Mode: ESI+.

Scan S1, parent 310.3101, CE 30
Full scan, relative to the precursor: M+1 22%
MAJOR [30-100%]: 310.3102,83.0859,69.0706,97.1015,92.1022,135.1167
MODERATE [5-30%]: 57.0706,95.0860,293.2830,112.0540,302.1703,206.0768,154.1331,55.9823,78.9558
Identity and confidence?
Ion formula C20H40NO+; adduct and structure open. Estimated probability 0.92. RT 142 s.
Peaks: 310.3102 C20H40NO+ precursor | 135.1167 C10H15+ | 97.1015 C7H13+ | 95.0860 C7H11+ | 83.0859 C6H11+ | 69.0706 C5H9+ | 57.0706 C4H9+

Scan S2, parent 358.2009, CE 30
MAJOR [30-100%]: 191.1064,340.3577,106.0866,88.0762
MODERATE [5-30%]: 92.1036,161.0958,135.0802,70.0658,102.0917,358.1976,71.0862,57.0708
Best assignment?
Ion formula C21H28NO4+; adduct and structure open. Estimated probability 0.99. RT 126 s.
Peaks: 191.1064 C12H15O2+ | 161.0958 C11H13O+ | 135.0802 C9H11O+ | 71.0862 C5H11+ | 57.0708 C4H9+

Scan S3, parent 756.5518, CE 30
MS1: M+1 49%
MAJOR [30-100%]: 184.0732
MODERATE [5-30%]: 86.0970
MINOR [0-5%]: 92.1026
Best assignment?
Lipid: PC 34:3 (C42H78NO8P, [M+H]+). RT 148 s.
Peaks: 184.0732 C5H15NO4P+ | 86.0970 C5H12N+

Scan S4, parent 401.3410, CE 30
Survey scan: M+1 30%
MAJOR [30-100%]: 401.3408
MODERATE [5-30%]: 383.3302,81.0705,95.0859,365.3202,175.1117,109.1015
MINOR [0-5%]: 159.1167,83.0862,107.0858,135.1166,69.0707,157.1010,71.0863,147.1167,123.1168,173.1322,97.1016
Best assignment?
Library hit: 7-Oxocholesterol; C27H44O2; [M+H]+; CC(C)CCCC(C)C1CCC2C3C(=O)C=C4CC(O)CCC4(C)C3CCC12C. RT 141 s.
Peaks: 401.3408 C27H45O2+ precursor | 365.3202 C27H41+ (loss of 2 H2O) | 175.1117 C12H15O+ | 173.1322 C13H17+ | 159.1167 C12H15+ | 157.1010 C12H13+ | 147.1167 C11H15+ | 135.1166 C10H15+ | 123.1168 C9H15+ | 109.1015 C8H13+ | 107.0858 C8H11+ | 95.0859 C7H11+ | 83.0862 C6H11+ | 81.0705 C6H9+ | 69.0707 C5H9+

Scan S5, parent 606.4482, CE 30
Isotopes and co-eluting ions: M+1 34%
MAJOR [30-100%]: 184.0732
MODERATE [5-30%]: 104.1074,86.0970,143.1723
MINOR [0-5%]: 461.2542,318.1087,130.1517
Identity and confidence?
Level 3: LPC 24:1 | C32H64NO7P | [M+H]+. RT 149 s.
Peaks: 184.0732 C5H15NO4P+ | 104.1074 C5H14NO+ | 86.0970 C5H12N+

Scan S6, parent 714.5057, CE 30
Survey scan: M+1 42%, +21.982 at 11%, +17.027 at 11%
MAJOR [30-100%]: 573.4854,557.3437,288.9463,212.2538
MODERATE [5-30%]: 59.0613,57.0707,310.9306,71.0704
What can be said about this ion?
Lipid: PE 34:3 (C39H72NO8P, [M+H]+). RT 152 s.
Peaks: 57.0707 C4H9+

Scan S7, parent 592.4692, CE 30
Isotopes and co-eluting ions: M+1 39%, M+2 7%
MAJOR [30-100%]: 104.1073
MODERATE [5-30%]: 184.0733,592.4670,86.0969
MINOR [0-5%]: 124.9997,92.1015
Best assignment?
[M+H]+ of LPC O-24:1, C32H66NO6P. Estimated probability 0.95. RT 155 s.
Peaks: 592.4670 C32H67NO6P+ precursor | 184.0733 C5H15NO4P+ | 124.9997 C2H6O4P+ | 104.1073 C5H14NO+ | 86.0969 C5H12N+

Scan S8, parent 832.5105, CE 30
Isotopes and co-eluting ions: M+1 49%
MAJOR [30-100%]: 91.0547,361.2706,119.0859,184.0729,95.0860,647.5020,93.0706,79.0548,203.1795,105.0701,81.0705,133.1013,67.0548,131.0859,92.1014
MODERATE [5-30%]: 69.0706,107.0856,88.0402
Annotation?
Fragments are those of a phosphatidylserine. Mass fits PS 40:8, C46H74NO10P, as [M+H]+. RT 155 s.
Peaks: 203.1795 C15H23+ | 133.1013 C10H13+ | 131.0859 C10H11+ | 119.0859 C9H11+ | 107.0856 C8H11+ | 105.0701 C8H9+ | 95.0860 C7H11+ | 93.0706 C7H9+ | 91.0547 C7H7+ | 88.0402 C3H6NO2+ | 81.0705 C6H9+ | 79.0548 C6H7+ | 69.0706 C5H9+ | 67.0548 C5H7+

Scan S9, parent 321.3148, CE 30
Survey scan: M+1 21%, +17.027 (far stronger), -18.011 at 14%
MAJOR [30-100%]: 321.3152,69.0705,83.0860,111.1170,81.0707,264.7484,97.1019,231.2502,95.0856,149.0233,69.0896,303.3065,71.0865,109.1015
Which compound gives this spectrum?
Ion formula C22H41O+; adduct and structure open. Estimated probability 0.99. RT 155 s.
Peaks: 321.3152 C22H41O+ precursor | 303.3065 C22H39+ (loss of H2O) | 111.1170 C8H15+ | 109.1015 C8H13+ | 97.1019 C7H13+ | 95.0856 C7H11+ | 83.0860 C6H11+ | 81.0707 C6H9+ | 71.0865 C5H11+ | 69.0705 C5H9+

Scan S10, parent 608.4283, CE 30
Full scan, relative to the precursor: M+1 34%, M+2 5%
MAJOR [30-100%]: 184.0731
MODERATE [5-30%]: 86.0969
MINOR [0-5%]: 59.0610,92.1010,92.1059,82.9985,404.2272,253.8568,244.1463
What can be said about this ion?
[M+H]+ of PC 23:0, C31H62NO8P. Estimated probability 0.98. RT 137 s.
Peaks: 184.0731 C5H15NO4P+ | 86.0969 C5H12N+ | 82.9985 H3O5+

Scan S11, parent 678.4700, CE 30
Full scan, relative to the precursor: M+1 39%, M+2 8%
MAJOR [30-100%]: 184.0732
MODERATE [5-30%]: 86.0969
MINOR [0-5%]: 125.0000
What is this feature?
Ion formula C35H69NO9P+; adduct and structure open. Likely class: Glycerophospholipids. Estimated probability 0.98. RT 126 s.
Peaks: 184.0732 C5H15NO4P+ | 86.0969 C5H12N+

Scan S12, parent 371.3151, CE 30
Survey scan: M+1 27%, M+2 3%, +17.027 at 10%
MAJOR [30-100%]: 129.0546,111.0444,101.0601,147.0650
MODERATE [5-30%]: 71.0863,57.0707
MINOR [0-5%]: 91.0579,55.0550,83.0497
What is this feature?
[M+H]+, C22H42O4, CCCCC(CC)COC(=O)CCCCC(=O)OCC(CC)CCCC, Di(2-ethylhexyl) adipate [level 2]. Class: Lipids and lipid-like molecules > Fatty Acyls. RT 147 s.
Peaks: 147.0650 C6H11O4+ | 129.0546 C6H9O3+ | 111.0444 C6H7O2+ | 101.0601 C5H9O2+ | 83.0497 C5H7O+ | 71.0863 C5H11+ | 57.0707 C4H9+ (piece *CCCC) | 55.0550 C4H7+

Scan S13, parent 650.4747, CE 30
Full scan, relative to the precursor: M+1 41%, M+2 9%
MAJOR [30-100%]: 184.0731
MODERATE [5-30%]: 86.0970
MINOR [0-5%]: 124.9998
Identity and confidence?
Ion formula C34H69NO8P+; adduct and structure open. Estimated probability 1.00. RT 154 s.
Peaks: 184.0731 C5H15NO4P+ | 86.0970 C5H12N+

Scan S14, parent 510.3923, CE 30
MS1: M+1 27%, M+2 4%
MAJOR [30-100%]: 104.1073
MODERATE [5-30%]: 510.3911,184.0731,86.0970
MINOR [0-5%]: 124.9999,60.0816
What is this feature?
[M+H]+ of LPC O-18:0, C26H56NO6P; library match, given at the level the spectrum supports. Branching and the place of the chain on the backbone are not determined. RT 127 s.
Peaks: 510.3911 C26H57NO6P+ precursor | 184.0731 C5H15NO4P+ | 124.9999 C2H6O4P+ | 104.1073 C5H14NO+ | 86.0970 C5H12N+ | 60.0816 C3H10N+

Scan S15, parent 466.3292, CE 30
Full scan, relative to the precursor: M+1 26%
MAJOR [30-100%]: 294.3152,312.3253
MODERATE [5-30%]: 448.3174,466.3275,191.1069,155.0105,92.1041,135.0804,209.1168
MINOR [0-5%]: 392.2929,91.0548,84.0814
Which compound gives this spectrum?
Likely formula C23H48NO6P ([M+H]+, ion C23H49NO6P+). Likely class: Glycerophospholipids. Estimated probability 0.95. RT 129 s.
Peaks: 466.3275 C23H49NO6P+ precursor | 392.2929 C20H43NO4P+ (loss of C3H6O2) | 294.3152 C20H40N+ | 191.1069 C12H15O2+ | 155.0105 C3H8O5P+ | 135.0804 C9H11O+

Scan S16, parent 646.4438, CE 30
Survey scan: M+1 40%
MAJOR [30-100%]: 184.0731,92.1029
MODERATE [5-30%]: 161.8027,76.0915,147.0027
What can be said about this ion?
Level 3: PC 26:2 | C34H64NO8P | [M+H]+. RT 137 s.
Peaks: 184.0731 C5H15NO4P+

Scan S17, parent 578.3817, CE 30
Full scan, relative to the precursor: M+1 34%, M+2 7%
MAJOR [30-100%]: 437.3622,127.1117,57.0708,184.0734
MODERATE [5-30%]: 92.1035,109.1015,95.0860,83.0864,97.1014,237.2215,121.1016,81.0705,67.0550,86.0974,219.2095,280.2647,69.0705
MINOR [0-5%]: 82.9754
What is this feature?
Ion formula C29H57NO8P+; adduct and structure open. Likely class: Glycerophospholipids. Estimated probability 1.00. RT 135 s.
Peaks: 437.3622 C27H49O4+ | 280.2647 C18H34NO+ | 237.2215 C16H29O+ | 184.0734 C5H15NO4P+ | 127.1117 C8H15O+ | 121.1016 C9H13+ | 109.1015 C8H13+ | 97.1014 C7H13+ | 95.0860 C7H11+ | 86.0974 C5H12N+ | 83.0864 C6H11+ | 81.0705 C6H9+ | 69.0705 C5H9+ | 67.0550 C5H7+ | 57.0708 C4H9+

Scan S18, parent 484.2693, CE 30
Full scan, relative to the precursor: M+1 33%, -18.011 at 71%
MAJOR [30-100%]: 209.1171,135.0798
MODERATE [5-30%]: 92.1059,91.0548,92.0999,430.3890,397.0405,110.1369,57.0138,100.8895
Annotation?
Ion formula C28H38NO6+; adduct and structure open. Another ion of the same compound would help confirm this. Estimated probability 0.90. RT 129 s.
Peaks: 209.1171 C12H17O3+ | 135.0798 C9H11O+ | 91.0548 C7H7+

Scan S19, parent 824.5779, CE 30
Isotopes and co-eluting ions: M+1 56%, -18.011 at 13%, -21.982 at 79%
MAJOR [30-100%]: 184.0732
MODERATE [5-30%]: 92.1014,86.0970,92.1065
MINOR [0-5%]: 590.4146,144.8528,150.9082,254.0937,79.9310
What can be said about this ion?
Ion formula C44H84NNaO9P+; adduct and structure open. Likely class: Glycerophospholipids. Another ion of the same compound would help confirm this. Estimated probability 0.96. RT 152 s.
Peaks: 86.0970 C5H12N+

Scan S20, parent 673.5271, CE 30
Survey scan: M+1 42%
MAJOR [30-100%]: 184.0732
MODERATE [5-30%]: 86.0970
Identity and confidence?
SM 32:2;O2, C37H73N2O6P, [M+H]+; sphingomyelin by its class-specific fragments. RT 154 s.
Peaks: 184.0732 C5H15NO4P+ | 86.0970 C5H12N+

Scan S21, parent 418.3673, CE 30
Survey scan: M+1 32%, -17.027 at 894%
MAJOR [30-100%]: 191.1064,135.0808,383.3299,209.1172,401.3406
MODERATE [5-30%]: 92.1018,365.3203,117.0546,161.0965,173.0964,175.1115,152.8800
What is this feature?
Ion formula C27H48NO2+; adduct and structure open. Another ion of the same compound would help confirm this. Estimated probability 0.97. RT 147 s.
Peaks: 365.3203 C27H41+ (loss of 2 H2O + NH3) | 191.1064 C12H15O2+ | 175.1115 C12H15O+ | 173.0964 C12H13O+ | 161.0965 C11H13O+ | 135.0808 C9H11O+

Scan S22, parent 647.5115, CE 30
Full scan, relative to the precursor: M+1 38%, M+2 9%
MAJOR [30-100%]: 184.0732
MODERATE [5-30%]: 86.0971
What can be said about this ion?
SM 30:1;O2, C35H71N2O6P, [M+H]+; sphingomyelin by its class-specific fragments. RT 151 s.
Peaks: 184.0732 C5H15NO4P+ | 86.0971 C5H12N+

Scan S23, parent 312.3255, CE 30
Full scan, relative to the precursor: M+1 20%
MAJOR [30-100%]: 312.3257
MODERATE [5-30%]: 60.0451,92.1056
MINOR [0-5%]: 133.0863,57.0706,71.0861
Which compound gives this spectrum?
Ion formula C20H42NO+; adduct and structure open. Estimated probability 0.93. RT 150 s.
Chance of each structure for C20H41NO [M+H]+: N-octadecan-2-ylacetamide, CCCCCCCCCCCCCCCCC(C)NC(C)=O, p=14% | N-octadecylacetamide, CCCCCCCCCCCCCCCCCCNC(C)=O, p=9% | N-methyl-N-octadecan-4-ylformamide, CCCCCCCCCCCCCCC(CCC)N(C)C=O, p=4% | not listed, p=73%
Peaks: 312.3257 C20H42NO+ precursor | 71.0861 C5H11+ | 60.0451 C2H6NO+ | 57.0706 C4H9+

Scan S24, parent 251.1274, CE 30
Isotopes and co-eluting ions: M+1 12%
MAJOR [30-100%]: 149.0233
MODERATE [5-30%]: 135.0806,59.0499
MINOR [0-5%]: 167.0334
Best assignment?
Likely formula C14H18O4 ([M+H]+, ion C14H19O4+). Likely class: Benzene and substituted derivatives. Estimated probability 1.00. RT 147 s.
Chance of each structure for C14H18O4 [M+H]+: Diisopropyl phthalate, CC(C)OC(=O)c1ccccc1C(=O)OC(C)C, p=17% | Dipropyl phthalate, CCCOC(=O)c1ccccc1C(=O)OCCC, p=7% | not listed, p=76%
Peaks: 167.0334 C8H7O4+ (loss of C6H12) | 149.0233 C8H5O3+ | 135.0806 C9H11O+ | 59.0499 C3H7O+

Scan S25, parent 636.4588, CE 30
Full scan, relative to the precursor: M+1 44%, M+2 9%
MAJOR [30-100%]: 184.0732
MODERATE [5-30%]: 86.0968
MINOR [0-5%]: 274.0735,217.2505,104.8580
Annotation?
Level 3: PC 25:0 | C33H66NO8P | [M+H]+. RT 148 s.
Peaks: 184.0732 C5H15NO4P+ | 86.0968 C5H12N+

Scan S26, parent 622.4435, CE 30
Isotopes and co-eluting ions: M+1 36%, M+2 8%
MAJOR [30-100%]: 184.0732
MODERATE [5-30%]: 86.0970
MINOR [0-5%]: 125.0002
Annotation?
Ion formula C32H65NO8P+; adduct and structure open. Likely class: Glycerophospholipids. Estimated probability 1.00. RT 142 s.
Peaks: 184.0732 C5H15NO4P+ | 86.0970 C5H12N+

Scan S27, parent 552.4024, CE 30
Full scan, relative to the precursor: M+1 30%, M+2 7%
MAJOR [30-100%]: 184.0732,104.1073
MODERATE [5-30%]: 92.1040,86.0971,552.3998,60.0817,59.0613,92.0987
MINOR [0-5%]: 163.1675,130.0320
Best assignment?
[M+H]+ of LPC 20:0, C28H58NO7P (rule-based lipid annotation). Branching and the place of the chain on the backbone are not determined. RT 136 s.
Peaks: 552.3998 C28H59NO7P+ precursor | 184.0732 C5H15NO4P+ | 104.1073 C5H14NO+ | 86.0971 C5H12N+ | 60.0817 C3H10N+

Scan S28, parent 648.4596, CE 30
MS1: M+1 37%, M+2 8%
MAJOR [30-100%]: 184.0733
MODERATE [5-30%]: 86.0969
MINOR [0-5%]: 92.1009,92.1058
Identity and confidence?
phosphatidylcholine; PC 26:1; C34H66NO8P; [M+H]+. RT 145 s.
Peaks: 184.0733 C5H15NO4P+ | 86.0969 C5H12N+

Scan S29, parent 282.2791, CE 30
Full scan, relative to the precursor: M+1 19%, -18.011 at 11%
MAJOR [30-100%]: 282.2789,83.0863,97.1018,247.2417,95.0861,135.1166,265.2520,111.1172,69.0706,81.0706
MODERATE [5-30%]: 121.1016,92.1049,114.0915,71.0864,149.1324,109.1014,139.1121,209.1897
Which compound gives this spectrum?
C18H35NO, [M+H]+: FA 18:1 amide or an isomer (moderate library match). (fatty acid amide). RT 127 s.
Peaks: 282.2789 C18H36NO+ precursor | 247.2417 C18H31+ (loss of H2O + NH3) | 149.1324 C11H17+ | 139.1121 C9H15O+ | 135.1166 C10H15+ | 121.1016 C9H13+ | 114.0915 C6H12NO+ | 111.1172 C8H15+ | 109.1014 C8H13+ | 97.1018 C7H13+ | 95.0861 C7H11+ | 83.0863 C6H11+ | 81.0706 C6H9+ | 71.0864 C5H11+ | 69.0706 C5H9+

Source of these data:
Organism or sample type: Homo sapiens
MS platform: Thermo Q Exactive Orbitrap
Extract: MeOH:MeCN:H2O (5:3:2)
Material: cultured CD34+-derived reticulocytes
Method: lipidomics, positive mode
Title: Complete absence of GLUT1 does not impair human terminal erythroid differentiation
